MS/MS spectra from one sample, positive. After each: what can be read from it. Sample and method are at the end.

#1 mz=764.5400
81.0701 -> I=127 "C6H9+"
83.0858 -> I=98 "C6H11+"
93.0700 -> I=46 "C7H9+"
95.0856 -> I=187 "C7H11+"
97.1013 -> I=90 "C7H13+"
101.0710 -> I=305
107.0857 -> I=47 "C8H11+"
109.1014 -> I=68 "C8H13+"
111.1172 -> I=34
121.1011 -> I=93 "C9H13+"
123.1169 -> I=47 "C9H15+"
135.1169 -> I=87 "C10H15+"
265.2529 -> I=50 "C18H33O+"
575.5035 -> I=999 "C37H67O4+ (loss of C3H12NO6P)"
Interpretation: Lipid: PG 34:2 (C40H75O10P, [M+NH4]+). RT = 460 s

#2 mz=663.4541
158.9638 -> I=39
255.9919 -> I=39
327.0796 -> I=257
383.1427 -> I=268
432.2527 -> I=45
439.2026 -> I=467 "C26H32O4P+"
495.2682 -> I=999 "C30H40O4P+ (loss of C12H24)"
522.4587 -> I=93
551.3293 -> I=480 "C34H48O4P+ (loss of C8H16)"
572.4201 -> I=48
607.3875 -> I=332
Interpretation: Putatively Tris(2,4-di-tert-butylphenyl)phosphate (C42H63O4P, [M+H]+): CC(C)(C)c1ccc(OP(=O)(Oc2ccc(C(C)(C)C)cc2C(C)(C)C)Oc2ccc(C(C)(C)C)cc2C(C)(C)C)c(C(C)(C)C)c1. Compound class: Organic acids and derivatives / Organic phosphoric acids and derivatives. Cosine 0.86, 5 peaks. RT = 462 s

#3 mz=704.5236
81.0701 -> I=125 "C6H9+"
83.0857 -> I=109 "C6H11+"
85.1012 -> I=58 "C6H13+"
95.0856 -> I=177 "C7H11+"
97.1013 -> I=67 "C7H13+"
109.1013 -> I=89 "C8H13+"
111.1168 -> I=28
121.1013 -> I=62 "C9H13+"
123.1169 -> I=44 "C9H15+"
135.1164 -> I=39
226.9516 -> I=34
239.2366 -> I=32
294.2788 -> I=45 "C19H36NO+"
563.5037 -> I=999 "C36H67O4+ (loss of C2H8NO4P)"
Interpretation: Level 3: PE 33:1 | C38H74NO8P | [M+H]+. Sum composition; the individual chains are not resolved. RT = 463 s

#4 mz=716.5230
79.0547 -> I=38
81.0701 -> I=190 "C6H9+"
83.0857 -> I=130 "C6H11+"
93.0700 -> I=62 "C7H9+"
95.0857 -> I=247 "C7H11+"
97.1013 -> I=107 "C7H13+"
107.0857 -> I=59 "C8H11+"
109.1014 -> I=115 "C8H13+"
121.1013 -> I=119 "C9H13+"
135.1170 -> I=98 "C10H15+"
149.1328 -> I=45 "C11H17+"
265.2526 -> I=58 "C18H33O+"
280.2640 -> I=59 "C18H34NO+"
575.5042 -> I=999 "C37H67O4+ (loss of C2H8NO4P)"
Interpretation: Lipid: PE 34:2 (C39H74NO8P, [M+H]+). Only the total of carbons and double bonds is known. RT = 464 s

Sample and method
Listed for the study as a whole: Pseudomonas, Bacillus
Instrument: Q Exactive
This injection: time: 96 hours; medium: LB
Title: Pseud Bac timecourse
